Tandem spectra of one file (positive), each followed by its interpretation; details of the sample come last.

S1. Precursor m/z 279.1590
    61.0891	5
    72.8838	5
    108.0608	5
    125.0338	5
    149.0235	100 "C8H5O3+"
    209.0376	6
    248.0432	5
-> Ion C16H23O4+, likely [M+H]+ of C16H22O4; structure open. Likely class: Benzene and substituted derivatives. Confidence 0.96. Elutes at 0.7 min.
Ranked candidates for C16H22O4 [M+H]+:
- 0.35 Dibutyl phthalate, CCCCOC(=O)c1ccccc1C(=O)OCCCC
- 0.07 Diisobutyl phthalate, CC(C)COC(=O)c1ccccc1C(=O)OCC(C)C
- 0.06 Octyl hydrogen phthalate, CCCCCCCCOC(=O)c1ccccc1C(=O)O
- 0.52 other

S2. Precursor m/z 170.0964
    57.9522	8
    92.0502	55 "C6H6N+ loss of C6H6"
    93.0581	100 "C6H7N+•"
    100.9217	8
    156.9468	10
    170.0974	21 "C12H12N+ precursor"
-> The ion is C12H12N+. Likely class: Benzene and substituted derivatives. Confidence 1.00. Elutes at 3.1 min.

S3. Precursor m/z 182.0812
    91.0550	8 "C7H7+ loss of C2H5NO3"
    91.9562	7
    118.0654	91 "C8H8N+ loss of CH2O2 + H2O"
    119.0498	3
    137.0606	8 "C8H9O2+ loss of CH3NO"
    146.0602	100 "C9H8NO+ loss of 2 H2O"
    147.0451	4
    162.0552	73
    164.0708	55 "C9H10NO2+ loss of H2O"
-> Ion C9H12NO3+, likely [M+H]+ of C9H11NO3; structure open. Confidence 0.94. Elutes at 1.1 min.
Ranked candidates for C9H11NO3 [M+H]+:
- 0.13 Threo-3-Phenylserine, NC(C(=O)O)C(O)c1ccccc1
- 0.87 other

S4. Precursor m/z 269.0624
    88.0223	86 "C3H6NS+"
    90.0374	100 "C3H8NS+"
    118.0323	20 "C4H8NOS+"
    134.0272	45 "C4H8NO2S+ (piece *SCCC(N)C(=O)O)"
    136.0429	24 "C4H10NO2S+ (piece *SCCC(N)C(=O)O)"
-> [M+H]+, C8H16N2O4S2, NC(CCSSCCC(N)C(=O)O)C(=O)O, Homocystine [level 2] A positional isomer or stereoisomer could give the same spectrum. (Organic acids and derivatives > Carboxylic acids and derivatives). Elutes at 1.0 min.

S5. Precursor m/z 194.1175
    107.0501	21 "C7H7O+ loss of C4H9NO"
    135.0442	100 "C8H7O2+ loss of C3H9N"
    194.1182	3 "C11H16NO2+ precursor"
-> The ion is C11H16NO2+. Confidence 0.99. Elutes at 3.7 min.

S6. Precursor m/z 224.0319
    80.0502	6 "C5H6N+"
    81.0342	6 "C5H5O+"
    84.0451	7 "C4H6NO+"
    98.0603	100 "C5H8NO+"
    108.0446	15 "C6H6NO+"
    109.0286	10 "C6H5O2+"
    126.0560	36 "C6H8NO2+ loss of H3PO4"
-> The ion is C6H11NO6P+. Confidence 1.00. Elutes at 0.7 min.

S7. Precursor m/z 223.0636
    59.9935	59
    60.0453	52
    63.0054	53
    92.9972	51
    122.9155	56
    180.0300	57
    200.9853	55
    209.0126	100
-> No annotation. Elutes at 3.3 min.

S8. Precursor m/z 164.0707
    90.9485	7
    91.0545	17 "C7H7+ loss of C2H3NO2"
    91.0579	3
    91.9564	5
    108.9593	6
    116.0497	4
    117.0576	6
    118.0653	100 "C8H8N+ loss of CH2O2"
    119.0502	7 "C8H7O+ loss of CH3NO"
    136.0760	4 "C8H10NO+ loss of CO"
    137.0598	11 "C8H9O2+ loss of HCN"
    146.0602	86 "C9H8NO+ loss of H2O"
    147.0454	3
    162.0551	62
    164.0707	21 "C9H10NO2+ precursor"
-> The ion is C9H10NO2+. Confidence 1.00. Elutes at 1.1 min.

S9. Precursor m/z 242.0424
    80.0502	10 "C5H6N+"
    81.0342	9 "C5H5O+"
    84.0451	23 "C4H6NO+"
    96.0452	4
    97.0529	3
    98.0603	100 "C5H8NO+"
    98.9844	49 "H4O4P+"
    108.0446	31 "C6H6NO+"
    109.0286	26 "C6H5O2+"
    126.0551	71 "C6H8NO2+"
-> The ion is C6H13NO7P+. Likely class: Organooxygen compounds. Confidence 1.00. Elutes at 0.7 min.

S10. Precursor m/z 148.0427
    88.0401	90 "C3H6NO2+ loss of C2H4S"
    90.0375	17 "C3H8NS+ loss of C2H2O2"
    102.0381	100 "C4H8NS+ loss of CH2O2"
    114.9723	4
-> The ion is C5H10NO2S+. Likely class: Carboxylic acids and derivatives. Confidence 1.00. Elutes at 1.0 min.
Ranked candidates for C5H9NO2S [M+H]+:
- 0.09 1,3-thiazinane-4-carboxylic acid, O=C(O)C1CCSCN1
- 0.03 O=C1SCCC1NCO (in silico)
- 0.03 thiomorpholine-3-carboxylic acid, O=C(O)C1CSCCN1
- 0.85 other

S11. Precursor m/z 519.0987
    84.0451	6 "C4H6NO+"
    98.0609	7 "C5H8NO+"
    108.0451	5 "C6H6NO+"
    109.0293	6 "C6H5O2+"
    126.0552	100 "C6H8NO2+"
    144.0657	19 "C6H10NO3+"
    206.0215	43 "C6H9NO5P+"
    224.0321	17 "C6H11NO6P+"
    242.0445	6
-> The ion is C12H29N2O16P2+. Likely class: Organooxygen compounds. Confidence 0.99. Elutes at 0.7 min.
Ranked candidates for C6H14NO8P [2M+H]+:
- 0.30 Glucosamine 6-phosphate, NC1C(O)OC(COP(=O)(O)O)C(O)C1O
- 0.05 3-amino-3-deoxy-6-O-phosphono-glucopyranose, NC1C(O)C(O)OC(COP(=O)(O)O)C1O
- 0.65 other

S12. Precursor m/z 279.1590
    64.9832	4
    67.9260	4
    145.9034	5
    145.9229	5
    149.0235	100 "C8H5O3+"
    219.0587	7
-> Ion C16H23O4+, likely [M+H]+ of C16H22O4; structure open. Likely class: Benzene and substituted derivatives. Confidence 0.96. Elutes at 3.1 min.
Ranked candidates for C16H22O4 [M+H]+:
- 0.30 Diisobutyl phthalate, CC(C)COC(=O)c1ccccc1C(=O)OCC(C)C
- 0.07 Dibutyl phthalate, CCCCOC(=O)c1ccccc1C(=O)OCCCC
- 0.05 Octyl hydrogen phthalate, CCCCCCCCOC(=O)c1ccccc1C(=O)O
- 0.58 other

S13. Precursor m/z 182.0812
    91.0550	8 "C7H7+ loss of C2H5NO3"
    118.0653	77 "C8H8N+ loss of CH2O2 + H2O"
    119.0499	4
    137.0609	12 "C8H9O2+ loss of CH3NO"
    146.0602	100 "C9H8NO+ loss of 2 H2O"
    162.0551	73
    164.0707	35 "C9H10NO2+ loss of H2O"
-> Ion C9H12NO3+, likely [M+H]+ of C9H11NO3; structure open. Confidence 0.92. Elutes at 0.9 min.
Ranked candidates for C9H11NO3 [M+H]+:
- 0.12 Threo-3-Phenylserine, NC(C(=O)O)C(O)c1ccccc1
- 0.88 other

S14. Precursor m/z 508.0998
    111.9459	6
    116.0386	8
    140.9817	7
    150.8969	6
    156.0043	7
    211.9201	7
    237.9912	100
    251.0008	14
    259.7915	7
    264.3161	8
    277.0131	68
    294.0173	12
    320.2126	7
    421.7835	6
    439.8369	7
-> No annotation. Elutes at 1.4 min.

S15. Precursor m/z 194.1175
    84.9603	5
    107.0500	34 "C7H7O+ loss of C4H9NO"
    131.9877	4
    135.0441	100 "C8H7O2+ loss of C3H9N"
    151.0653	4
    179.8590	4
-> The ion is C11H16NO2+. Confidence 0.99. Elutes at 3.7 min.

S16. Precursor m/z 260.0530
    80.0502	14 "C5H6N+"
    81.0338	5 "C5H5O+"
    84.0451	41 "C4H6NO+"
    96.0453	3 "C5H6NO+"
    98.0603	54 "C5H8NO+"
    98.9844	14 "H4O4P+"
    108.0446	49 "C6H6NO+"
    109.0286	15 "C6H5O2+"
    126.0552	100 "C6H8NO2+"
    140.9961	3 "C2H6O5P+"
    144.0657	17
    206.0215	3 "C6H9NO5P+ loss of 3 H2O"
-> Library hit: Glucosamine 6-phosphate; C6H14NO8P; [M+H]+; C1(O)C(COP(=O)(O)O)OC(O)C(N)C1O. Compound class: Organic oxygen compounds / Organooxygen compounds. Elutes at 0.7 min.

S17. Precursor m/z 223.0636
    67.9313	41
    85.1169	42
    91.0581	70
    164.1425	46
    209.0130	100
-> Not annotated. Elutes at 2.3 min.

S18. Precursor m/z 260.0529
    78.9678	3
    80.0503	16 "C5H6N+"
    84.0451	41 "C4H6NO+"
    96.0451	4
    98.0603	54 "C5H8NO+"
    98.9850	15 "H4O4P+"
    108.0447	67 "C6H6NO+"
    109.0293	17 "C6H5O2+"
    126.0552	100 "C6H8NO2+"
    144.0665	7
    203.8350	3
-> C6H14NO8P, seen as [M+H]+. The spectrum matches Glucosamine 6-phosphate, NC1C(O)OC(COP(=O)(O)O)C(O)C1O (MSI level 2). Stereochemistry is not determined. (Organic oxygen compounds > Organooxygen compounds). Elutes at 0.8 min.

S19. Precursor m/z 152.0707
    77.0393	4
    79.0550	9 "C6H7+ loss of C2H3NO2"
    81.0342	3
    95.0500	11 "C6H7O+ loss of C2H3NO"
    106.0661	22 "C7H8N+ loss of CH2O2"
    107.0501	100 "C7H7O+ loss of CH3NO"
    109.0286	7 "C6H5O2+ loss of C2H5N"
    123.0451	3
    134.0602	19 "C8H8NO+ loss of H2O"
    135.0442	8 "C8H7O2+ loss of NH3"
-> The ion is C8H10NO2+. Likely class: Phenols. Confidence 1.00. Elutes at 0.8 min.
Ranked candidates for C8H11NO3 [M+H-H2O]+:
- 0.35 Norepinephrine, NCC(O)c1ccc(O)c(O)c1
- 0.03 2-(2-amino-1-hydroxyethyl)benzene-1,4-diol, NCC(O)c1cc(O)ccc1O
- 0.62 other

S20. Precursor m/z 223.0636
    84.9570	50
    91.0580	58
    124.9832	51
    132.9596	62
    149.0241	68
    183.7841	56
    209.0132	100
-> No annotation. Elutes at 1.1 min.

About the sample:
Instrument: Thermo Fusion
Run type: standard
Material: metabolite standards
Title: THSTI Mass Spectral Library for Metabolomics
